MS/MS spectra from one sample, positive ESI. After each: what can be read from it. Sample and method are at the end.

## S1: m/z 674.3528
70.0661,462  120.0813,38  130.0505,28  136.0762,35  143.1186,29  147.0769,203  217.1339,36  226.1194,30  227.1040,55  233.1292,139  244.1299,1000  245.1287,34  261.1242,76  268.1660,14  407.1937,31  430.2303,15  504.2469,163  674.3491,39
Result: Likely formula C32H47N7O9 ([M+H]+, ion C32H48N7O9+). Confidence 0.99. RT 5.8 min.
Ranked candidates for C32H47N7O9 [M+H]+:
  CC(N)C(=O)NC(C(=O)N1CCCC1C(=O)NC(Cc1ccc(O)cc1)C(=O)N1CCCC1C(=O)NC(CCC(N)=O)C(=O)O)C(C)C (0.53)
  something else (0.47)
Annotated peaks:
  m/z 70.0661 C4H8N+
  m/z 147.0769 C5H11N2O3+
  m/z 233.1292 C13H17N2O2+
  m/z 244.1299 C10H18N3O4+
  m/z 261.1242 C14H17N2O3+
  m/z 504.2469 C24H34N5O7+
  m/z 674.3491 C32H48N7O9+ precursor

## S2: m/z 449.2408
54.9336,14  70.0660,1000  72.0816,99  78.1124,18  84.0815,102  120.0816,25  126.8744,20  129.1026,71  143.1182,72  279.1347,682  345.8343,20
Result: Likely formula C22H32N4O6 ([M+H]+, ion C22H33N4O6+). Confidence 0.97. RT 5.6 min.
Ranked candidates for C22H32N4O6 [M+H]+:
  CCC(C)C(NC(=O)CN)C(=O)N1CCCC1C(=O)NC(Cc1ccc(O)cc1)C(=O)O (in silico) (0.09)
  CC(C)CC(NC(=O)CN)C(=O)N1CCCC1C(=O)NC(Cc1ccc(O)cc1)C(=O)O (in silico) (0.03)
  something else (0.88)
Annotated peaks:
  m/z 70.0660 C4H8N+
  m/z 72.0816 C4H10N+
  m/z 84.0815 C5H10N+
  m/z 129.1026 C6H13N2O+
  m/z 143.1182 C7H15N2O+
  m/z 279.1347 C14H19N2O4+

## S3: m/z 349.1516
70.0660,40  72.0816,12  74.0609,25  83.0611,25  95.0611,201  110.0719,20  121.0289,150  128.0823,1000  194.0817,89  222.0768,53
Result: Likely formula C16H20N4O5 ([M+H]+, ion C16H21N4O5+). Likely class: Carboxylic acids and derivatives. Confidence 0.97. RT 5.5 min.
Ranked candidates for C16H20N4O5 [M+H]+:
  CC1OC(c2cccc(O)c2O)NC1C(=O)N(O)CCc1cnc[nH]1 (0.15)
  CC(O)C(NC(=O)c1ccccc1O)C(=O)N(O)CCc1cnc[nH]1 (in silico) (0.09)
  CC(O)C(NC(=O)c1ccc(O)cc1)C(=O)N(O)CCc1cnc[nH]1 (in silico) (0.03)
  something else (0.73)
Annotated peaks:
  m/z 70.0660 C4H8N+
  m/z 95.0611 C5H7N2+
  m/z 121.0289 C7H5O2+
  m/z 128.0823 C5H10N3O+
  m/z 194.0817 C10H12NO3+
  m/z 222.0768 C11H12NO4+

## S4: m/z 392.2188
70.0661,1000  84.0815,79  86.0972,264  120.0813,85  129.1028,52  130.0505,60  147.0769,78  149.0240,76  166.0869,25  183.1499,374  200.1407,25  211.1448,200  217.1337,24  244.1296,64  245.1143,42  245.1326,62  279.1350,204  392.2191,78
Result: Likely formula C20H29N3O5 ([M+H]+, ion C20H30N3O5+). Confidence 1.00. RT 5.7 min.
Annotated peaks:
  m/z 70.0661 C4H8N+
  m/z 84.0815 C5H10N+
  m/z 86.0972 C5H12N+
  m/z 120.0813 C8H10N+
  m/z 129.1028 C6H13N2O+
  m/z 130.0505 C5H8NO3+
  m/z 147.0769 C5H11N2O3+
  m/z 149.0240 C8H5O3+
  m/z 183.1499 C10H19N2O+
  m/z 211.1448 C11H19N2O2+
  m/z 244.1296 C10H18N3O4+
  m/z 245.1143 C10H17N2O5+
  m/z 245.1326 C19H17+
  m/z 279.1350 C14H19N2O4+
  m/z 392.2191 C20H30N3O5+ precursor

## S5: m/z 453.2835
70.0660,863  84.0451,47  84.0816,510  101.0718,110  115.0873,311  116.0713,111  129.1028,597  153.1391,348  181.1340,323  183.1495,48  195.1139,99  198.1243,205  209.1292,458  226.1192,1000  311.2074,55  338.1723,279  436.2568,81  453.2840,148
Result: Likely formula C21H36N6O5 ([M+H]+, ion C21H37N6O5+). Confidence 0.94. RT 5.7 min.
Annotated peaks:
  m/z 70.0660 C4H8N+
  m/z 84.0451 C4H6NO+
  m/z 84.0816 C5H10N+
  m/z 101.0718 C4H9N2O+
  m/z 115.0873 C5H11N2O+
  m/z 116.0713 C5H10NO2+
  m/z 129.1028 C6H13N2O+
  m/z 153.1391 C9H17N2+
  m/z 181.1340 C10H17N2O+
  m/z 183.1495 C10H19N2O+
  m/z 195.1139 C10H15N2O2+
  m/z 198.1243 C9H16N3O2+
  m/z 209.1292 C11H17N2O2+
  m/z 226.1192 C10H16N3O3+
  m/z 338.1723 C16H24N3O5+
  m/z 436.2568 C21H34N5O5+ loss of NH3
  m/z 453.2840 C21H37N6O5+ precursor

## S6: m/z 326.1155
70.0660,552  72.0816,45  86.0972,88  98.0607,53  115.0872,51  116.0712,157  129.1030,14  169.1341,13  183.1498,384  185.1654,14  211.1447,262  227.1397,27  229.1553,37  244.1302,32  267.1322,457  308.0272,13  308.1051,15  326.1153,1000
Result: Likely formula C12H21N3O4S ([M+Na]+, ion C12H21N3NaO4S+). Another ion of the same compound would help confirm this. Confidence 0.91. RT 5.4 min.
Annotated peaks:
  m/z 70.0660 C4H8N+
  m/z 72.0816 C4H10N+
  m/z 86.0972 C5H12N+
  m/z 98.0607 C5H8NO+
  m/z 115.0872 C5H11N2O+
  m/z 116.0712 C5H10NO2+
  m/z 183.1498 C10H19N2O+
  m/z 211.1447 C11H19N2O2+
  m/z 227.1397 C11H19N2O3+ loss of CH2NNaOS
  m/z 229.1553 C11H21N2O3+ loss of CNNaOS
  m/z 244.1302 C10H18N3O4+ loss of C2H3NaS
  m/z 267.1322 C11H20N2NaO4+ loss of CHNS
  m/z 326.1153 C12H21N3NaO4S+ precursor

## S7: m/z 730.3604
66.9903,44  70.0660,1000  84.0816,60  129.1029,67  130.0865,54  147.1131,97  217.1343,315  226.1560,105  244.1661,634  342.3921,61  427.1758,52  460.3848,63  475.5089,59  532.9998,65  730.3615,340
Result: Likely formula C35H51N7O8S ([M+H]+, ion C35H52N7O8S+). Confidence 0.96. RT 5.4 min.
Ranked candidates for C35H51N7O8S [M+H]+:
  CSCCC(NC(=O)C1CCC(=O)N1)C(=O)N1CCCC1C(=O)NC(Cc1ccccc1)C(=O)N1CCCC1C(=O)NC(CCCCN)C(=O)O (in silico) (0.23)
  something else (0.77)
Annotated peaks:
  m/z 70.0660 C4H8N+
  m/z 84.0816 C5H10N+
  m/z 129.1029 C6H13N2O+
  m/z 130.0865 C6H12NO2+
  m/z 147.1131 C6H15N2O2+
  m/z 217.1343 C13H17N2O+
  m/z 226.1560 C11H20N3O2+
  m/z 244.1661 C11H22N3O3+
  m/z 730.3615 C35H52N7O8S+ precursor

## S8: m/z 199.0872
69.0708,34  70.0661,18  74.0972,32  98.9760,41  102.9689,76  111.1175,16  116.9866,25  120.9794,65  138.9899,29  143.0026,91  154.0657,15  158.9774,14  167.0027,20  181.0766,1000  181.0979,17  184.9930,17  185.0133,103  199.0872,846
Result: Likely formula C12H10N2O ([M+H]+, ion C12H11N2O+). Confidence 0.97. RT 5.8 min.
Annotated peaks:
  m/z 181.0766 C12H9N2+ loss of H2O
  m/z 199.0872 C12H11N2O+ precursor

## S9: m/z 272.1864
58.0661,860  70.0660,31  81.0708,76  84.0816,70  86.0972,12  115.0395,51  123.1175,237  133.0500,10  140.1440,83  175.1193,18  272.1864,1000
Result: Likely formula C14H25NO4 ([M+H]+, ion C14H26NO4+). Confidence 0.98. RT 5.2 min.
Ranked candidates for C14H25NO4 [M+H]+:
  COC(=O)CCC(=O)OC1CC(C)(C)NC(C)(C)C1 (0.25)
  CC1(C)CC(OC(=O)CCCC(=O)O)CC(C)(C)N1 (0.23)
  CC(CC(=O)OC1CC(C)(C)NC(C)(C)C1)C(=O)O (0.04)
  something else (0.48)
Annotated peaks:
  m/z 58.0661 C3H8N+
  m/z 81.0708 C6H9+
  m/z 84.0816 C5H10N+
  m/z 115.0395 C5H7O3+
  m/z 123.1175 C9H15+
  m/z 140.1440 C9H18N+
  m/z 272.1864 C14H26NO4+ precursor

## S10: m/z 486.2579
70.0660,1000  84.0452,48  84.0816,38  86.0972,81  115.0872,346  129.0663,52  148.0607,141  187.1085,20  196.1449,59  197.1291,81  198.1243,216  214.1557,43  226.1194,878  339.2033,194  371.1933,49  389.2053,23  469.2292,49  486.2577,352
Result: Likely formula C21H35N5O8 ([M+H]+, ion C21H36N5O8+). Confidence 1.00. RT 5.7 min.
Ranked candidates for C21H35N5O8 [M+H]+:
  CC(C)CC(NC(=O)C(CCC(N)=O)NC(=O)C1CCCN1)C(=O)NC(CCC(=O)O)C(=O)O (in silico) (0.08)
  CCC(C)C(NC(=O)C(CCC(N)=O)NC(=O)C1CCCN1)C(=O)NC(CCC(=O)O)C(=O)O (in silico) (0.06)
  something else (0.86)
Annotated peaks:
  m/z 70.0660 C4H8N+
  m/z 84.0452 C4H6NO+
  m/z 86.0972 C5H12N+
  m/z 115.0872 C5H11N2O+
  m/z 129.0663 C5H9N2O2+
  m/z 148.0607 C5H10NO4+
  m/z 196.1449 C10H18N3O+
  m/z 197.1291 C10H17N2O2+
  m/z 198.1243 C9H16N3O2+
  m/z 214.1557 C10H20N3O2+
  m/z 226.1194 C10H16N3O3+
  m/z 371.1933 C16H27N4O6+
  m/z 486.2577 C21H36N5O8+ precursor

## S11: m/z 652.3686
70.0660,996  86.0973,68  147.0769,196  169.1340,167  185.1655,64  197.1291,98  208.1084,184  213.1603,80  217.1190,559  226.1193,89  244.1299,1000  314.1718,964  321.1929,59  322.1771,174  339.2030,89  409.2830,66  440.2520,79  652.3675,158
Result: Likely formula C30H49N7O9 ([M+H]+, ion C30H50N7O9+). Confidence 0.98. RT 5.6 min.
Annotated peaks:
  m/z 70.0660 C4H8N+
  m/z 86.0973 C5H12N+
  m/z 147.0769 C5H11N2O3+
  m/z 169.1340 C9H17N2O+
  m/z 185.1655 C10H21N2O+
  m/z 197.1291 C10H17N2O2+
  m/z 208.1084 C10H14N3O2+
  m/z 213.1603 C11H21N2O2+
  m/z 217.1190 C9H17N2O4+
  m/z 226.1193 C10H16N3O3+
  m/z 244.1299 C10H18N3O4+
  m/z 314.1718 C14H24N3O5+
  m/z 322.1771 C16H24N3O4+
  m/z 409.2830 C21H37N4O4+
  m/z 440.2520 C20H34N5O6+
  m/z 652.3675 C30H50N7O9+ precursor

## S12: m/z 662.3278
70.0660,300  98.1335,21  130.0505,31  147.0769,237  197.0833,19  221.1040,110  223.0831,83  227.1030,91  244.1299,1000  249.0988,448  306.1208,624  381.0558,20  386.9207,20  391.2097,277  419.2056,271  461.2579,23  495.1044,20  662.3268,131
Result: Likely formula C29H43N9O9 ([M+H]+, ion C29H44N9O9+). Confidence 0.96. RT 5.5 min.
Ranked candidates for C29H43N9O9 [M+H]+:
  CC(C)CC(NC(=O)CNC(=O)C(Cc1cnc[nH]1)NC(=O)C1CCC(=O)N1)C(=O)N1CCCC1C(=O)NC(CCC(N)=O)C(=O)O (in silico) (0.12)
  CCC(C)C(NC(=O)CNC(=O)C(Cc1cnc[nH]1)NC(=O)C1CCC(=O)N1)C(=O)N1CCCC1C(=O)NC(CCC(N)=O)C(=O)O (in silico) (0.09)
  something else (0.79)
Annotated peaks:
  m/z 70.0660 C4H8N+
  m/z 147.0769 C5H11N2O3+
  m/z 221.1040 C10H13N4O2+
  m/z 227.1030 C10H15N2O4+
  m/z 244.1299 C10H18N3O4+
  m/z 306.1208 C13H16N5O4+
  m/z 419.2056 C19H27N6O5+
  m/z 662.3268 C29H44N9O9+ precursor

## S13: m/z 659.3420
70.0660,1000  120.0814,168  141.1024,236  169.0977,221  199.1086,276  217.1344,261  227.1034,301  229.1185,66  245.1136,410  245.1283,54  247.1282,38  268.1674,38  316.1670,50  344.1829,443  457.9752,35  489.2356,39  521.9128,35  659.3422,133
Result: Likely formula C32H46N6O9 ([M+H]+, ion C32H47N6O9+). Confidence 0.97. RT 5.8 min.
Ranked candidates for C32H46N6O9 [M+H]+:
  CC(N)C(=O)N1CCCC1C(=O)NC(Cc1ccccc1)C(=O)N1CCCC1C(=O)NC(CCC(=O)O)C(=O)NC(C(=O)O)C(C)C (in silico) (0.24)
  something else (0.76)
Annotated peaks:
  m/z 70.0660 C4H8N+
  m/z 120.0814 C8H10N+
  m/z 141.1024 C7H13N2O+
  m/z 169.0977 C8H13N2O2+
  m/z 199.1086 C9H15N2O3+
  m/z 217.1344 C13H17N2O+
  m/z 227.1034 C10H15N2O4+
  m/z 229.1185 C10H17N2O4+
  m/z 245.1136 C10H17N2O5+
  m/z 316.1670 C17H22N3O3+
  m/z 344.1829 C15H26N3O6+
  m/z 659.3422 C32H47N6O9+ precursor

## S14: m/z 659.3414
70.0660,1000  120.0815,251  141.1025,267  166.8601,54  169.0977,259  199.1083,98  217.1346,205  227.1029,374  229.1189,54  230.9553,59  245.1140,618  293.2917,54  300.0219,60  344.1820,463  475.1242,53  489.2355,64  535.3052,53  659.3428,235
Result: Likely formula C32H46N6O9 ([M+H]+, ion C32H47N6O9+). Likely class: Carboxylic acids and derivatives. Confidence 0.95. RT 5.4 min.
Ranked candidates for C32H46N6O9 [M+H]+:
  CC(N)C(=O)N1CCCC1C(=O)NC(Cc1ccccc1)C(=O)N1CCCC1C(=O)NC(CCC(=O)O)C(=O)NC(C(=O)O)C(C)C (in silico) (0.24)
  something else (0.76)
Annotated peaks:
  m/z 70.0660 C4H8N+
  m/z 120.0815 C8H10N+
  m/z 141.1025 C7H13N2O+
  m/z 169.0977 C8H13N2O2+
  m/z 199.1083 C9H15N2O3+
  m/z 217.1346 C13H17N2O+
  m/z 227.1029 C10H15N2O4+
  m/z 229.1189 C10H17N2O4+
  m/z 245.1140 C10H17N2O5+
  m/z 300.0219 C8H6N5O8+
  m/z 475.1242 C19H19N6O9+
  m/z 489.2355 C24H33N4O7+
  m/z 659.3428 C32H47N6O9+ precursor

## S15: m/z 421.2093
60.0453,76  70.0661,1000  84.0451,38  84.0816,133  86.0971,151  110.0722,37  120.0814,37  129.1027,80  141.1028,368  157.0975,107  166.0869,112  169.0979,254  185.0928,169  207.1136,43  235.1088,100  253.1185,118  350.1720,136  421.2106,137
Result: Likely formula C20H28N4O6 ([M+H]+, ion C20H29N4O6+). Likely class: Polypeptides. Confidence 1.00. RT 5.7 min.
Ranked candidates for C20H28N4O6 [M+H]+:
  CC(N)C(=O)N1CCCC1C(=O)NC(CO)C(=O)NC(Cc1ccccc1)C(=O)O (in silico) (0.22)
  something else (0.78)
Annotated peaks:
  m/z 60.0453 C2H6NO+
  m/z 70.0661 C4H8N+
  m/z 84.0816 C5H10N+
  m/z 86.0971 C5H12N+
  m/z 129.1027 C6H13N2O+
  m/z 141.1028 C7H13N2O+
  m/z 157.0975 C7H13N2O2+
  m/z 166.0869 C9H12NO2+
  m/z 169.0979 C8H13N2O2+
  m/z 185.0928 C8H13N2O3+
  m/z 207.1136 C11H15N2O2+
  m/z 235.1088 C12H15N2O3+
  m/z 253.1185 C12H17N2O4+
  m/z 350.1720 C17H24N3O5+ loss of C3H5NO
  m/z 421.2106 C20H29N4O6+ precursor

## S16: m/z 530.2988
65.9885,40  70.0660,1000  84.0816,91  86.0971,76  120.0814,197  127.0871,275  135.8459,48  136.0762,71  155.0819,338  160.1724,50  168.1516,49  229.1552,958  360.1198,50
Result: Likely formula C27H39N5O6 ([M+H]+, ion C27H40N5O6+). Confidence 0.95. RT 5.8 min.
Ranked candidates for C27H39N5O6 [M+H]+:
  CCC(C)C(NC(=O)C1CCCN1C(=O)C(Cc1ccccc1)NC(=O)C1CCCN1C(=O)CN)C(=O)O (0.49)
  CC(C)CC(NC(=O)C1CCCN1C(=O)C(Cc1ccccc1)NC(=O)C1CCCN1C(=O)CN)C(=O)O (0.21)
  something else (0.30)
Annotated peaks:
  m/z 70.0660 C4H8N+
  m/z 84.0816 C5H10N+
  m/z 86.0971 C5H12N+
  m/z 120.0814 C8H10N+
  m/z 127.0871 C6H11N2O+
  m/z 136.0762 C8H10NO+
  m/z 155.0819 C7H11N2O2+
  m/z 229.1552 C11H21N2O3+
  m/z 360.1198 C17H18N3O6+

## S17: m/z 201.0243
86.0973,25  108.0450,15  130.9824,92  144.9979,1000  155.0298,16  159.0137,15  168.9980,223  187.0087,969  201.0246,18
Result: Not annotated. RT 5.2 min.

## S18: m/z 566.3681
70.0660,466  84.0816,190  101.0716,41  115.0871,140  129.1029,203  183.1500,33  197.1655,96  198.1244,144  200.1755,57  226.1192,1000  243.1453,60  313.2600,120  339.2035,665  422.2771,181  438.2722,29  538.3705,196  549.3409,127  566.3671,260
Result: Likely formula C27H47N7O6 ([M+H]+, ion C27H48N7O6+). Confidence 1.00. RT 5.7 min.
Annotated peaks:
  m/z 70.0660 C4H8N+
  m/z 84.0816 C5H10N+
  m/z 101.0716 C4H9N2O+
  m/z 115.0871 C5H11N2O+
  m/z 129.1029 C6H13N2O+
  m/z 197.1655 C11H21N2O+
  m/z 198.1244 C9H16N3O2+
  m/z 226.1192 C10H16N3O3+
  m/z 243.1453 C10H19N4O3+
  m/z 339.2035 C16H27N4O4+
  m/z 422.2771 C21H36N5O4+
  m/z 549.3409 C27H45N6O6+ loss of NH3
  m/z 566.3671 C27H48N7O6+ precursor

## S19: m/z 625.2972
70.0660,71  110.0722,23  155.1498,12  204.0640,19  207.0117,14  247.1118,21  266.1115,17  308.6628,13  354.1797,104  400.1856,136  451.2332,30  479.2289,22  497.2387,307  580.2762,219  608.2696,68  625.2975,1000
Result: Likely formula C29H42N6O8 ([M+Na]+, ion C29H42N6NaO8+). Confidence 0.98. RT 5.4 min.
Annotated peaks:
  m/z 70.0660 C4H8N+
  m/z 110.0722 C5H8N3+
  m/z 204.0640 C9H11NNaO3+
  m/z 479.2289 C24H32N4NaO5+
  m/z 580.2762 C28H39N5NaO7+ loss of CH3NO
  m/z 608.2696 C29H39N5NaO8+ loss of NH3
  m/z 625.2975 C29H42N6NaO8+ precursor

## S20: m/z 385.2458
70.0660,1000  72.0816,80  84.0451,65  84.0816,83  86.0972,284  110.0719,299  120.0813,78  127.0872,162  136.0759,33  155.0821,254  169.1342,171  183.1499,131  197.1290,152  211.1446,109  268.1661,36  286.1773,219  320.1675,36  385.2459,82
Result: Likely formula C18H32N4O5 ([M+H]+, ion C18H33N4O5+). Confidence 0.97. RT 5.3 min.
Annotated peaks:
  m/z 70.0660 C4H8N+
  m/z 72.0816 C4H10N+
  m/z 84.0451 C4H6NO+
  m/z 84.0816 C5H10N+
  m/z 86.0972 C5H12N+
  m/z 110.0719 C5H8N3+
  m/z 120.0813 C8H10N+
  m/z 127.0872 C6H11N2O+
  m/z 155.0821 C7H11N2O2+
  m/z 169.1342 C9H17N2O+
  m/z 183.1499 C10H19N2O+
  m/z 197.1290 C10H17N2O2+
  m/z 211.1446 C11H19N2O2+
  m/z 286.1773 C13H24N3O4+ loss of C5H9NO
  m/z 385.2459 C18H33N4O5+ precursor

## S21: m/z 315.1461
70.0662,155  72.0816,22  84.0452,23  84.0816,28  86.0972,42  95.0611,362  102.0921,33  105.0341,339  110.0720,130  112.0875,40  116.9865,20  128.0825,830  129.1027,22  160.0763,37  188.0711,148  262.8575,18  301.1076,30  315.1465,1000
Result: Tentative composition C16H19N4O3+. Confidence 0.61. RT 5.8 min.
Annotated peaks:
  m/z 70.0662 C4H8N+
  m/z 86.0972 C5H12N+
  m/z 95.0611 C5H7N2+
  m/z 105.0341 C7H5O+
  m/z 110.0720 C5H8N3+
  m/z 112.0875 C5H10N3+
  m/z 128.0825 C5H10N3O+
  m/z 160.0763 C10H10NO+
  m/z 188.0711 C11H10NO2+
  m/z 315.1465 C16H19N4O3+ precursor

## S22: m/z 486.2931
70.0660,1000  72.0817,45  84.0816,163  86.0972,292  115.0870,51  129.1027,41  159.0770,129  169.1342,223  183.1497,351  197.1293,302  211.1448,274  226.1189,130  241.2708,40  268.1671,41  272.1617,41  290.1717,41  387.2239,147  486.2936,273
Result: Likely formula C22H39N5O7 ([M+H]+, ion C22H40N5O7+). Confidence 0.97. RT 5.4 min.
Ranked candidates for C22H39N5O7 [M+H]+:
  CC(C)CC(NC(=O)C1CCCN1C(=O)C(N)C(C)C)C(=O)NCC(=O)NC(C(=O)O)C(C)O (in silico) (0.12)
  something else (0.88)
Annotated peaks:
  m/z 70.0660 C4H8N+
  m/z 72.0817 C4H10N+
  m/z 84.0816 C5H10N+
  m/z 86.0972 C5H12N+
  m/z 115.0870 C5H11N2O+
  m/z 129.1027 C6H13N2O+
  m/z 159.0770 C6H11N2O3+
  m/z 169.1342 C9H17N2O+
  m/z 183.1497 C10H19N2O+
  m/z 197.1293 C10H17N2O2+
  m/z 211.1448 C11H19N2O2+
  m/z 226.1189 C10H16N3O3+
  m/z 268.1671 C13H22N3O3+
  m/z 272.1617 C12H22N3O4+
  m/z 290.1717 C12H24N3O5+
  m/z 486.2936 C22H40N5O7+ precursor

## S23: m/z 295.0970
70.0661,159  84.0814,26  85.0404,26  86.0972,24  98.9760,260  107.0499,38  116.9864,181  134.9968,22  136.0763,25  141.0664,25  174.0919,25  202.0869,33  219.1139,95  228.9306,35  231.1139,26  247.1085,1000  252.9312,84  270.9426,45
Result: No confident match or formula. RT 5.4 min.

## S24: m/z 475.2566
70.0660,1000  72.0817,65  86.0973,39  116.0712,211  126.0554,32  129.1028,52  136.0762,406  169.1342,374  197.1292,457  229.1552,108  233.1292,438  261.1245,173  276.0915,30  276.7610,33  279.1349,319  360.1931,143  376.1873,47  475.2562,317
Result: Likely formula C24H34N4O6 ([M+H]+, ion C24H35N4O6+). Likely class: Polypeptides. Confidence 0.99. RT 5.8 min.
Ranked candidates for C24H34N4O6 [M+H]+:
  CC(C)C(N)C(=O)N1CCCC1C(=O)NC(Cc1ccc(O)cc1)C(=O)N1CCCC1C(=O)O (in silico) (0.22)
  something else (0.78)
Annotated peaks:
  m/z 70.0660 C4H8N+
  m/z 72.0817 C4H10N+
  m/z 116.0712 C5H10NO2+
  m/z 129.1028 C6H13N2O+
  m/z 136.0762 C8H10NO+
  m/z 169.1342 C9H17N2O+
  m/z 197.1292 C10H17N2O2+
  m/z 229.1552 C11H21N2O3+
  m/z 233.1292 C13H17N2O2+
  m/z 261.1245 C14H17N2O3+
  m/z 279.1349 C14H19N2O4+
  m/z 360.1931 C19H26N3O4+
  m/z 376.1873 C19H26N3O5+ loss of C5H9NO
  m/z 475.2562 C24H35N4O6+ precursor

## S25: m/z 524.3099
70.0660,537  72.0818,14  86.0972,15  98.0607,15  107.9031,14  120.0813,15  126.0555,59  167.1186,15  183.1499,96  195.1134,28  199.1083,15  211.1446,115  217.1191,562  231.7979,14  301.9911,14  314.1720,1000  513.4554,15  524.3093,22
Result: Likely formula C25H41N5O7 ([M+H]+, ion C25H42N5O7+). Confidence 0.98. RT 5.5 min.
Ranked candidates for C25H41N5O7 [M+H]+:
  CCC(C)C(NC(=O)C1CCCN1)C(=O)N1CCCC1C(=O)N1CCCC1C(=O)NC(C(=O)O)C(C)O (in silico) (0.13)
  something else (0.87)
Annotated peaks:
  m/z 70.0660 C4H8N+
  m/z 126.0555 C6H8NO2+
  m/z 183.1499 C10H19N2O+
  m/z 211.1446 C11H19N2O2+
  m/z 217.1191 C9H17N2O4+
  m/z 314.1720 C14H24N3O5+
  m/z 524.3093 C25H42N5O7+ precursor

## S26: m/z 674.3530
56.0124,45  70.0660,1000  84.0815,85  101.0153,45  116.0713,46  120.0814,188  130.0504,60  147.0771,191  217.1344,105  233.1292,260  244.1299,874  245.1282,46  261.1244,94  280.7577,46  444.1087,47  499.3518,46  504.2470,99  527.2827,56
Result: Likely formula C32H47N7O9 ([M+H]+, ion C32H48N7O9+). Likely class: Carboxylic acids and derivatives. Confidence 0.96. RT 5.4 min.
Ranked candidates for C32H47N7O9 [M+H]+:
  CC(N)C(=O)NC(C(=O)N1CCCC1C(=O)NC(Cc1ccc(O)cc1)C(=O)N1CCCC1C(=O)NC(CCC(N)=O)C(=O)O)C(C)C (0.51)
  something else (0.49)
Annotated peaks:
  m/z 56.0124 C2H2NO+
  m/z 70.0660 C4H8N+
  m/z 84.0815 C5H10N+
  m/z 116.0713 C5H10NO2+
  m/z 120.0814 C8H10N+
  m/z 130.0504 C5H8NO3+
  m/z 147.0771 C5H11N2O3+
  m/z 217.1344 C13H17N2O+
  m/z 233.1292 C13H17N2O2+
  m/z 244.1299 C10H18N3O4+
  m/z 261.1244 C14H17N2O3+
  m/z 504.2470 C24H34N5O7+

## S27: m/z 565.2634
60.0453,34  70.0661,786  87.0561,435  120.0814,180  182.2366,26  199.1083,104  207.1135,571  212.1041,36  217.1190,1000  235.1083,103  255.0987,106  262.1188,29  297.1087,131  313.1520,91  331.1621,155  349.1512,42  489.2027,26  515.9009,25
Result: Likely formula C25H36N6O9 ([M+H]+, ion C25H37N6O9+). Confidence 0.98. RT 5.4 min.
Ranked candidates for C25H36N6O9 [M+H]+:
  CC(O)C(NC(=O)C1CCCN1C(=O)C(CC(N)=O)NC(=O)C(Cc1ccccc1)NC(=O)C(N)CO)C(=O)O (in silico) (0.19)
  something else (0.81)
Annotated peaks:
  m/z 70.0661 C4H8N+
  m/z 87.0561 C3H7N2O+
  m/z 120.0814 C8H10N+
  m/z 199.1083 C9H15N2O3+
  m/z 207.1135 C11H15N2O2+
  m/z 217.1190 C9H17N2O4+
  m/z 235.1083 C12H15N2O3+
  m/z 255.0987 C11H15N2O5+
  m/z 297.1087 C13H17N2O6+
  m/z 313.1520 C13H21N4O5+
  m/z 331.1621 C13H23N4O6+

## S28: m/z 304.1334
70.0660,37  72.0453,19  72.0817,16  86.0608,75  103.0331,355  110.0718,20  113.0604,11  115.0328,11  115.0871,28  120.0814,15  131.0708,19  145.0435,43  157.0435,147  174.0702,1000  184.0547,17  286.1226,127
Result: Likely formula C12H21N3O4S ([M+H]+, ion C12H22N3O4S+). Confidence 0.97. RT 5.4 min.
Annotated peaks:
  m/z 86.0608 C4H8NO+
  m/z 103.0331 C3H7N2S+
  m/z 145.0435 C5H9N2OS+
  m/z 157.0435 C6H9N2OS+
  m/z 174.0702 C6H12N3OS+
  m/z 286.1226 C12H20N3O3S+ loss of H2O

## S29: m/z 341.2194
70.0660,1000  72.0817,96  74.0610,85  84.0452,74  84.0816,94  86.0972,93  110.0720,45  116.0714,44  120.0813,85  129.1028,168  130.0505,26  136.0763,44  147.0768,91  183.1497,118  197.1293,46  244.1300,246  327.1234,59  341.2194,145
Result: Likely formula C16H28N4O4 ([M+H]+, ion C16H29N4O4+). Confidence 0.95. RT 5.6 min.
Annotated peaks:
  m/z 70.0660 C4H8N+
  m/z 72.0817 C4H10N+
  m/z 74.0610 C3H8NO+
  m/z 84.0452 C4H6NO+
  m/z 84.0816 C5H10N+
  m/z 86.0972 C5H12N+
  m/z 110.0720 C5H8N3+
  m/z 116.0714 C5H10NO2+
  m/z 120.0813 C8H10N+
  m/z 129.1028 C6H13N2O+
  m/z 136.0763 C8H10NO+
  m/z 147.0768 C5H11N2O3+
  m/z 183.1497 C10H19N2O+
  m/z 197.1293 C10H17N2O2+
  m/z 244.1300 C10H18N3O4+ loss of C6H11N
  m/z 341.2194 C16H29N4O4+ precursor

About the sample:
Sample origin: Pseudomonas fluorescens
MS platform: Q Exactive
Study design: Soil bacterial isolates from a citizen-science antibiotic discovery project were grown and extracted for LC-MS/MS. The dataset was used to mine non-ribosomal peptides by matching spectra to genomes. Runs are one per strain plus blanks or controls, with no treatment groups.
Preparation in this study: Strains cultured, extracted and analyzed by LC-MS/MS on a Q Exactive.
Run details: strain: FW300-N2E3
Study: Tiny Earth JGI strains Batch 1
Repository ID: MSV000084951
